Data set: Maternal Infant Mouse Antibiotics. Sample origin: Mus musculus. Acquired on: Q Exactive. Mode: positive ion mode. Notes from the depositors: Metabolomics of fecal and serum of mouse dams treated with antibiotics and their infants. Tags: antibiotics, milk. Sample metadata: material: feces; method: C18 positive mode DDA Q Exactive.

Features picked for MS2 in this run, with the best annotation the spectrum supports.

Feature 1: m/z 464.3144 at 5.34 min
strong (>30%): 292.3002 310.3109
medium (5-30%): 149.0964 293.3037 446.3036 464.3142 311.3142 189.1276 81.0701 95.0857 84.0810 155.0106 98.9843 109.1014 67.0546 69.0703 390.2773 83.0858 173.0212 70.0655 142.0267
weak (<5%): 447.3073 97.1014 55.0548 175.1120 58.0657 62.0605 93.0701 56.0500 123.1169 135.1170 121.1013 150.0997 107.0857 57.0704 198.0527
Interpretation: Main product ions: 446.3036 C23H45NO5P+, 310.3109 C20H40NO+, 292.3002 C20H38N+, 189.1276 C13H17O+, 149.0964 C10H13O+, 81.0701 C6H9+. C23H47NO6P+; most likely C23H46NO6P as [M+H]+. No structure assigned. (p = 0.95).
Structure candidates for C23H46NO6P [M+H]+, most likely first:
- 13% CCCCCC=CCC=CCCCCCCCCNCCOP(=O)(O)OCC(O)CO (in silico)
- 87% other

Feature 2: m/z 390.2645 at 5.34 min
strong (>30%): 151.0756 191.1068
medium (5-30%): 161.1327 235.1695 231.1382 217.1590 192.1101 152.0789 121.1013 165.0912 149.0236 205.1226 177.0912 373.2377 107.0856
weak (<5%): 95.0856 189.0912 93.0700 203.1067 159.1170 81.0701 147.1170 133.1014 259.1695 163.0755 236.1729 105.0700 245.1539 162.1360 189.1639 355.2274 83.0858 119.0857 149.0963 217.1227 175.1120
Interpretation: Fragments: 235.1695 C15H23O2+, 231.1382 C15H19O2+, 217.1590 C15H21O+, 191.1068 C12H15O2+, 161.1327 C12H17+, 151.0756 C9H11O2+. The ion is C23H36NO4+. (p = 1.00)

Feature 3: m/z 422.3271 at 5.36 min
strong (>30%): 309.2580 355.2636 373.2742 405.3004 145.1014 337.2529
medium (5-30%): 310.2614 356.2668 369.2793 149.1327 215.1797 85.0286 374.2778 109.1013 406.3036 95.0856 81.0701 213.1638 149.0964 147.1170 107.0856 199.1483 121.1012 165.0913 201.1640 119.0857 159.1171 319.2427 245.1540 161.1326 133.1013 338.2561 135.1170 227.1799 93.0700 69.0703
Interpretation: Fragments: 405.3004 C25H41O4+, 373.2742 C24H37O3+, 355.2636 C24H35O2+, 309.2580 C23H33+. The ion is C25H44NO4+. Class: Steroids and steroid derivatives. (p = 1.00)

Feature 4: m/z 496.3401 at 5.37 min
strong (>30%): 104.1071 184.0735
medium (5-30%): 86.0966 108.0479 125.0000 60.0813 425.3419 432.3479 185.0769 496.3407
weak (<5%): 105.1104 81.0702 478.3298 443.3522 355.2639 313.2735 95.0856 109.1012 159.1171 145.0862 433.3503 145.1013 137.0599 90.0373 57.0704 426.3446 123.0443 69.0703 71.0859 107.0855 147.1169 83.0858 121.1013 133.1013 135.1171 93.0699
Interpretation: Assigned ions: 184.0735 C5H15NO4P+, 125.0000 C2H6O4P+, 104.1071 C5H14NO+, 86.0966 C5H12N+. [M+H]+ of LPC 16:0, C24H50NO7P (rule-based lipid annotation).

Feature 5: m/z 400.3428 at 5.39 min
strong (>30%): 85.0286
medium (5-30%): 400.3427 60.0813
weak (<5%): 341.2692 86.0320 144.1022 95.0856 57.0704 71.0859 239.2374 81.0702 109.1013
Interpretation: Peaks explained: 341.2692 C20H37O4+, 85.0286 C4H5O2+, 60.0813 C3H10N+. The ion is C23H46NO4+. Class: Fatty Acyls. (p = 1.00)

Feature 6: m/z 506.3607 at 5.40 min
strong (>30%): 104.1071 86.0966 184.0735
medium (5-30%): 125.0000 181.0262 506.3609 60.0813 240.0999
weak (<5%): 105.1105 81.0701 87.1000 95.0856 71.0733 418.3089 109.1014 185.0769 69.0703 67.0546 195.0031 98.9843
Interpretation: Main product ions: 184.0735 C5H15NO4P+, 104.1071 C5H14NO+, 86.0966 C5H12N+. [M+H]+ of LPC O-18:2, C26H52NO6P. (p = 0.93)

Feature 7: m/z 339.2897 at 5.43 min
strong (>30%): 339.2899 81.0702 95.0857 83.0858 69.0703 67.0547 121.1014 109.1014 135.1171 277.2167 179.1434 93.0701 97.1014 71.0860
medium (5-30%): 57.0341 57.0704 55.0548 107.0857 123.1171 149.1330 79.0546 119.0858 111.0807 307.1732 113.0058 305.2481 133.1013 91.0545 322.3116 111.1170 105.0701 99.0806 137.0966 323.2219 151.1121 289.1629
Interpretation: Peaks explained: 95.0857 C7H11+, 83.0858 C6H11+, 81.0702 C6H9+, 69.0703 C5H9+. The ion is C21H39O3+. Class: Glycerolipids. (p = 1.00)

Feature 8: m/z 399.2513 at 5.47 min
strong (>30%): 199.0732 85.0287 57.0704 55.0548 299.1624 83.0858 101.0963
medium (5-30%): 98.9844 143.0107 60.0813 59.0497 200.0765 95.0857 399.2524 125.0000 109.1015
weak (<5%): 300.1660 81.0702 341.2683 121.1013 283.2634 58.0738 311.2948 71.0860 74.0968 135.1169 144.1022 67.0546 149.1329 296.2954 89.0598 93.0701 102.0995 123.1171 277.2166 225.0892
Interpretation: Fragment formulas: 199.0732 C6H16O5P+, 85.0287 C4H5O2+, 57.0704 C4H9+, 55.0548 C4H7+. C18H39O7P, seen as [M+H]+; assigned to Tri(butoxyethyl)phosphate, CCCCOCCOP(=O)(OCCOCCCC)OCCOCCCC. Class: Organic phosphoric acids and derivatives. (p = 0.93).
Structure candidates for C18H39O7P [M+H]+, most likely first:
- 93% Tri(butoxyethyl)phosphate, CCCCOCCOP(=O)(OCCOCCCC)OCCOCCCC
- 7% other

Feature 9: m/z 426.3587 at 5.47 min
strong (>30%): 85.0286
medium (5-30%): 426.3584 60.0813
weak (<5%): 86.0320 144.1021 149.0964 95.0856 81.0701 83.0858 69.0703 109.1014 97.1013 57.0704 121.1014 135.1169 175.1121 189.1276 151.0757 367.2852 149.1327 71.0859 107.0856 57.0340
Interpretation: Fragments: 85.0286 C4H5O2+, 60.0813 C3H10N+. The ion is C25H48NO4+. (p = 1.00)

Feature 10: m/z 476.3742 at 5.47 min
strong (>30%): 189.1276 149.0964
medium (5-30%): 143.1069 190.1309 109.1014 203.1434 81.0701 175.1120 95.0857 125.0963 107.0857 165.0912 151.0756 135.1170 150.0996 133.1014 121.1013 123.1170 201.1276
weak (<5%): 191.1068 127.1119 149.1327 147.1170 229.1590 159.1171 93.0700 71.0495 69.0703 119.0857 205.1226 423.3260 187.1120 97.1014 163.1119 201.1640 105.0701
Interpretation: Assigned ions: 203.1434 C14H19O+, 189.1276 C13H17O+, 149.0964 C10H13O+, 143.1069 C8H15O2+, 109.1014 C8H13+, 81.0701 C6H9+. C29H50NO4+; most likely C29H46O4 as [M+NH4]+. No structure assigned. (p = 0.95)

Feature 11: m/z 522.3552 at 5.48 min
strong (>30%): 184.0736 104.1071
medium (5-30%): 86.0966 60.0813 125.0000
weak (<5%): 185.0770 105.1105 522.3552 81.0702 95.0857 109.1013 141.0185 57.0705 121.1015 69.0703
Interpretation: Peaks explained: 184.0736 C5H15NO4P+, 104.1071 C5H14NO+. lysophosphatidylcholine; LPC 18:1; C26H52NO7P; [M+H]+.

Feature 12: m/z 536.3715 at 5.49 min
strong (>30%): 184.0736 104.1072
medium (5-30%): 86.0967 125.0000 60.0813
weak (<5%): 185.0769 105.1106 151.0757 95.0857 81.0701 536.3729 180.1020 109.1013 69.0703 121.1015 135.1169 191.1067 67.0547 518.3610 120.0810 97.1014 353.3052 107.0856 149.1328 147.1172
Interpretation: Assigned ions: 184.0736 C5H15NO4P+, 104.1072 C5H14NO+. [M+H]+ of LPC 19:1, C27H54NO7P (rule-based lipid annotation).

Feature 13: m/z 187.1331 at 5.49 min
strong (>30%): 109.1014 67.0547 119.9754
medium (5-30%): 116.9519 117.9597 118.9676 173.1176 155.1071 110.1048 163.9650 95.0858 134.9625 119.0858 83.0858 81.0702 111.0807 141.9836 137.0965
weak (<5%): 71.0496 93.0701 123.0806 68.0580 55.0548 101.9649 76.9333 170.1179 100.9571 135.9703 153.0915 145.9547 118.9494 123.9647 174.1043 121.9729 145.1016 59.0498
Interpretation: Main product ions: 173.1176 C9H17O3+, 109.1014 C8H13+, 67.0547 C5H7+. C10H19O3+; most likely C10H18O3 as [M+H]+. No structure assigned. (p = 0.95).
Structure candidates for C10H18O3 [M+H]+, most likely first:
- 22% Methyl 9-oxononanoate, COC(=O)CCCCCCCC=O
- 78% other

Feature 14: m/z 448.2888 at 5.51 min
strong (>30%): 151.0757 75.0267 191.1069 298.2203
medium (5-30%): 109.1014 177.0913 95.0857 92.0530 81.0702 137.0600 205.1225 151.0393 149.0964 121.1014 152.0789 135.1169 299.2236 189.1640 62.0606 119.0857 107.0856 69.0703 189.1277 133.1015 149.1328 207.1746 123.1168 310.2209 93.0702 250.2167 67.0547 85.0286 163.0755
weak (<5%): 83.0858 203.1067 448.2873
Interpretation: Peaks explained: 298.2203 C17H32NOS+, 191.1069 C12H15O2+, 177.0913 C11H13O2+, 151.0757 C9H11O2+, 109.1014 C8H13+, 75.0267 C3H7S+. C26H42NO3S+; most likely C26H41NO3S as [M+H]+. No structure assigned. (p = 0.91).
Structure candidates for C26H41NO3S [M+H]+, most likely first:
- 16% CSCCNC(=O)C(C)CCCC(C)=CCCC1(C)CCc2cc(O)c(C)c(C)c2O1 (in silico)
- 84% other

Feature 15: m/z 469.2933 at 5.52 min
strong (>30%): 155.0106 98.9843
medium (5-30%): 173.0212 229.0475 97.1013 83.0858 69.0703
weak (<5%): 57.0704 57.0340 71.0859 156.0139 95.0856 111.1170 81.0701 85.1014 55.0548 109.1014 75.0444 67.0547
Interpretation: Assigned ions: 155.0106 C3H8O5P+, 98.9843 H4O4P+. [M+H]+ of LPG O-16:1, C22H45O8P. (p = 0.93)

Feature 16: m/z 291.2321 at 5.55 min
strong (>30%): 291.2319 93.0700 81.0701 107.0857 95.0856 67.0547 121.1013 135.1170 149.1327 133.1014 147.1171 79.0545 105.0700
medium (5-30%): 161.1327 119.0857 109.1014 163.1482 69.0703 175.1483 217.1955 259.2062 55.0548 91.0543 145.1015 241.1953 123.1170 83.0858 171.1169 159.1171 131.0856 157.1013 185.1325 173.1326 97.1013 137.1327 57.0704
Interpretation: Assigned ions: 107.0857 C8H11+, 95.0856 C7H11+, 93.0700 C7H9+, 81.0701 C6H9+. The ion is C19H31O2+. (p = 1.00)

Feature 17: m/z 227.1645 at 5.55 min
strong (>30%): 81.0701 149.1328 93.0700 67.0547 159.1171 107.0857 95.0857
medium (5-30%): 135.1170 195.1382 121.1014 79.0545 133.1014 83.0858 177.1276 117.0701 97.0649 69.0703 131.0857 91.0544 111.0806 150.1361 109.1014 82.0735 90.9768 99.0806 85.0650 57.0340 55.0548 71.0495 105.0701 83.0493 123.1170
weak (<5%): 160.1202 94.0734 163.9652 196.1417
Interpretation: Assigned ions: 149.1328 C11H17+, 93.0700 C7H9+, 81.0701 C6H9+, 67.0547 C5H7+. C13H23O3+; most likely C13H22O3 as [M+H]+. No structure assigned. (p = 0.78)

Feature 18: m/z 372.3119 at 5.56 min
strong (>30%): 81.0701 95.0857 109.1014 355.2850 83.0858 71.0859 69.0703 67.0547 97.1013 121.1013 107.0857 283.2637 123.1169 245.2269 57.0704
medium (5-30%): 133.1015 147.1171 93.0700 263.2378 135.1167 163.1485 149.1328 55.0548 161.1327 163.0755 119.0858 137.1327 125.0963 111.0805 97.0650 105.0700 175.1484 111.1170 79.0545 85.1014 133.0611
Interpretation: Assigned ions: 109.1014 C8H13+, 97.1013 C7H13+, 95.0857 C7H11+, 83.0858 C6H11+, 81.0701 C6H9+, 71.0859 C5H11+. C21H38O4, [M+NH4]+: MG 18:2 or an isomer (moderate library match). The chain is known only by its carbons and double bonds.
